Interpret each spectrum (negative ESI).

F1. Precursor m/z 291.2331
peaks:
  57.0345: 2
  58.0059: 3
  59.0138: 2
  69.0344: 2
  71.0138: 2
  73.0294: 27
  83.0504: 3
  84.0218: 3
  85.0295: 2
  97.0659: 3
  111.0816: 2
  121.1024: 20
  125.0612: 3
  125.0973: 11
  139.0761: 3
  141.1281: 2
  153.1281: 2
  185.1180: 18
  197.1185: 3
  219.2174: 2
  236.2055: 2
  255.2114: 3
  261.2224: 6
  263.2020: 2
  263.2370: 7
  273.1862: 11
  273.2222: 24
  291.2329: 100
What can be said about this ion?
Ion C19H31O2-, likely [M-H]- of C19H32O2; structure open. Collision energy 27.5.

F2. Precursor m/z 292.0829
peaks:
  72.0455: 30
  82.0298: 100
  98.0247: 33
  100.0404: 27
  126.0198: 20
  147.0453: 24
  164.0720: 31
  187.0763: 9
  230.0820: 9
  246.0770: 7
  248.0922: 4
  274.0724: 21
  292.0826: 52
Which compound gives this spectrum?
The ion is C14H14NO6-. Likely class: Carboxylic acids and derivatives. Collision energy 27.5.

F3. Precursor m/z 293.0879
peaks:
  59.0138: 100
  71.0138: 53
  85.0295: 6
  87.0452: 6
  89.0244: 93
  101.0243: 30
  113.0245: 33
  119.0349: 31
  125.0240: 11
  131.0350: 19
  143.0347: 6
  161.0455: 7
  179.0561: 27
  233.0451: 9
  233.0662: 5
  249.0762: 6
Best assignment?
The ion is C11H17O9-. Collision energy 27.5.

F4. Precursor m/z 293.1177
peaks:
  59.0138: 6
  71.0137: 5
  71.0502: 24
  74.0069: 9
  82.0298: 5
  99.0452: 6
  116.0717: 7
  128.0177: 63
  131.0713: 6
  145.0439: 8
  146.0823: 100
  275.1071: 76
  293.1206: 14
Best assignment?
Ion C11H21N2O5S-, likely [M-H]- of C11H22N2O5S; structure open. Collision energy 27.5.
Possible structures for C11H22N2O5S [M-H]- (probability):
- CC(C)(CO)C(O)C(=O)NCCC(=O)SCC[NH2+][O-], p=0.06
- CC(C)(CO)C(O)C(=O)NCCC(=O)NCC(O)S (in silico), p=0.05
- none of these, p=0.89

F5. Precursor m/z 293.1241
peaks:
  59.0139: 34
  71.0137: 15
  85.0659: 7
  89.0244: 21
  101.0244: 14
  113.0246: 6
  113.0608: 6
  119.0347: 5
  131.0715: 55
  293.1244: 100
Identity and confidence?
The ion is C12H21O8-. Collision energy 27.5.

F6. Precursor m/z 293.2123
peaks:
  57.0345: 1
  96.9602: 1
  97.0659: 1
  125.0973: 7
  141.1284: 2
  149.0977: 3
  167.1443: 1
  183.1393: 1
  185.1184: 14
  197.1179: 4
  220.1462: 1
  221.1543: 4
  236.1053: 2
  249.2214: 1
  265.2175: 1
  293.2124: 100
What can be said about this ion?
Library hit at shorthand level: FA 18:3;O | C18H30O3 | [M-H]-. Only the carbons, unsaturation and extra oxygens of the chain are known. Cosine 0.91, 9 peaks. Collision energy 27.5.

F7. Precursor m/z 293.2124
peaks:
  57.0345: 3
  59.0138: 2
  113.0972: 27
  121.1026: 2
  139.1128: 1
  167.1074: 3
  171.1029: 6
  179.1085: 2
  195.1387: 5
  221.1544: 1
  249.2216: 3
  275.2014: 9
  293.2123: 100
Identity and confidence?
Tentative: FA 18:3;O (C18H30O3, [M-H]-). The places of the oxygens and of any double bond are not determined. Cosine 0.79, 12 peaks. Collision energy 27.5.

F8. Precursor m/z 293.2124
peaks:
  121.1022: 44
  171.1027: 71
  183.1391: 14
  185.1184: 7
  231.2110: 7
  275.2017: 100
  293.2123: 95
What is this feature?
[M-H]- of FA 18:3;O, C18H30O3; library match, given at the level the spectrum supports. The places of the oxygens and of any double bond are not determined. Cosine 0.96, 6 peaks. Collision energy 27.5.

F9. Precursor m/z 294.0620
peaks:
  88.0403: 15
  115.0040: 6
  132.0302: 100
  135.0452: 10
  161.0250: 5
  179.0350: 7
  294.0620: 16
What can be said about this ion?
Ion C13H12NO7-, likely [M-H]- of C13H13NO7; structure open. Collision energy 27.5.
Possible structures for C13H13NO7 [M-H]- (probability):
- N-Caffeoyl-aspartic acid, O=C(O)CC(NC(=O)C=Cc1ccc(O)c(O)c1)C(=O)O, p=0.09
- O=C(O)CC(NC(=O)C=Cc1c(O)cccc1O)C(=O)O (in silico), p=0.03
- none of these, p=0.88

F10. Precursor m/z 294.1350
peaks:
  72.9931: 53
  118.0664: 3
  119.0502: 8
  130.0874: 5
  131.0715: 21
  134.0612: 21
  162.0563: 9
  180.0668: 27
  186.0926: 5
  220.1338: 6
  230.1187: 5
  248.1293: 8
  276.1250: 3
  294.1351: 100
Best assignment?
The ion is C15H20NO5-. Collision energy 27.5.

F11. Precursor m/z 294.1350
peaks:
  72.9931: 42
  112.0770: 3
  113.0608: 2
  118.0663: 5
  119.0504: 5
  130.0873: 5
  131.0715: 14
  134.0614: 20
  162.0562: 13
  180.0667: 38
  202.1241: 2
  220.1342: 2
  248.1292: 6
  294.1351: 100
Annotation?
The ion is C15H20NO5-. Collision energy 27.5.

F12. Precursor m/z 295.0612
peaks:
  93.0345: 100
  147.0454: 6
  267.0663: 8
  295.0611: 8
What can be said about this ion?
Ion C17H11O5-, likely [M-H]- of C17H12O5; structure open. Collision energy 27.5.
Possible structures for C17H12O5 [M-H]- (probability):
- 7-hydroxy-3-[2-(4-hydroxyphenyl)-2-oxoethyl]chromen-4-one, O=C(Cc1coc2cc(O)ccc2c1=O)c1ccc(O)cc1, p=0.08
- 2-[3-(4-hydroxybenzoyl)-1-benzofuran-2-yl]acetic acid, O=C(O)Cc1oc2ccccc2c1C(=O)c1ccc(O)cc1 (in silico), p=0.03
- none of these, p=0.89

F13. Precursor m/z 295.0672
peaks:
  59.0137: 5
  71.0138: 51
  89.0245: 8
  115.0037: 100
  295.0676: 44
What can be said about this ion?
The ion is C10H15O10-. Collision energy 27.5.

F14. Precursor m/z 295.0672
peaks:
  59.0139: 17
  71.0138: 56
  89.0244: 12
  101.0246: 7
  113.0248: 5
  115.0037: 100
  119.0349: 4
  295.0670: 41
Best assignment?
Ion C10H15O10-, likely [M-H]- of C10H16O10; structure open. Collision energy 27.5.
Possible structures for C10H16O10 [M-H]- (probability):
- O=C(O)C=CC(=O)OC(O)C(O)C(O)C(O)C(O)CO, p=0.14
- Malic acid-1-O-glucopyranoside, O=C(O)CC(OC1OC(CO)C(O)C(O)C1O)C(=O)O, p=0.07
- O=CC(OC(=O)C(O)CC(=O)O)C(O)C(O)C(O)CO, p=0.03
- none of these, p=0.76

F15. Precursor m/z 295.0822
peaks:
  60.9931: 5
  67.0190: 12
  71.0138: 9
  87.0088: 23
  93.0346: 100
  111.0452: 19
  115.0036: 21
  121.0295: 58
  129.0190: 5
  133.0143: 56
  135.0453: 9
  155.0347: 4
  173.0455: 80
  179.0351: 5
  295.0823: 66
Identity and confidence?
Level 3: related to the [M-H]- ion of 4-O-Cinnamoylquinic acid, O=C(C=Cc1ccccc1)OC1C(O)CC(O)(C(=O)O)CC1O, with -C2H2 (-26.0157 Da). That gives C14H16O7 ([M-H]-). The link is tentative. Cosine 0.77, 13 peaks. Collision energy 27.5.

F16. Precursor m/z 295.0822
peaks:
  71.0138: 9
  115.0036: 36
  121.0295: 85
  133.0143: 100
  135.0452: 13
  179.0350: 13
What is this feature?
Ion C14H15O7-, likely [M-H]- of C14H16O7; structure open. Collision energy 27.5.

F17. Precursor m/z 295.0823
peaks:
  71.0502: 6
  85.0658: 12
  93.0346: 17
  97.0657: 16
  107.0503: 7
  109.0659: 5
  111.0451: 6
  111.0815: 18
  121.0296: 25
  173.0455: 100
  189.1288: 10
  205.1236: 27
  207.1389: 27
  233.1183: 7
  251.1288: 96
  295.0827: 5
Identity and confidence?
Ion C14H15O7-, likely [M-H]- of C14H16O7; structure open. Collision energy 27.5.
Possible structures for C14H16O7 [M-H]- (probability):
- 3-benzoyloxy-1,4,5-trihydroxycyclohexane-1-carboxylic acid, O=C(OC1CC(O)(C(=O)O)CC(O)C1O)c1ccccc1 (in silico), p=0.11
- O=C(OC1C(O)CC(O)(C(=O)O)CC1O)c1ccccc1 (in silico), p=0.07
- none of these, p=0.82

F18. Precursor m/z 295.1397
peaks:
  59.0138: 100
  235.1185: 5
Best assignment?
The ion is C12H23O8-. Collision energy 27.5.

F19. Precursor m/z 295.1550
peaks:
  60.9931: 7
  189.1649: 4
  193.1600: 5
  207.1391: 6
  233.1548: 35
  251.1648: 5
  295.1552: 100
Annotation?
Ion C16H23O5-, likely [M-H]- of C16H24O5; structure open. Collision energy 27.5.
Possible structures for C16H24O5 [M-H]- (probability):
- C=C1C(O)CC2C(C)(C(=O)O)CCCC2(C)C1CC(=O)O, p=0.21
- CC(CC=CC=CC(=O)O)CCCCC1(C)OC(=O)C1O, p=0.04
- none of these, p=0.75

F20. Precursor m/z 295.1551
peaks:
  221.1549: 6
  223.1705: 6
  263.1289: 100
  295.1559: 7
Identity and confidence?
Ion C16H23O5-, likely [M-H]- of C16H24O5; structure open. Collision energy 27.5.

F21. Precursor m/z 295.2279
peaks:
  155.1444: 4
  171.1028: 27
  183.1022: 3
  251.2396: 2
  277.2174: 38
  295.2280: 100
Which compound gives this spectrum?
FA 18:2;O, C18H32O3, [M-H]- (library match). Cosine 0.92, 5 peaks. Collision energy 27.5.

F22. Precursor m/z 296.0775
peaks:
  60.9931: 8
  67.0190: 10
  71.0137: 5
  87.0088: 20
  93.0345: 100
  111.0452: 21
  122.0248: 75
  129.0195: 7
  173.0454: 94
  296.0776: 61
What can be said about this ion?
The ion is C13H14NO7-. Collision energy 27.5.

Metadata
Species named by the depositors: Taxus wallichiana var. chinensis
Mass spectrometer: Q Exactive
Project: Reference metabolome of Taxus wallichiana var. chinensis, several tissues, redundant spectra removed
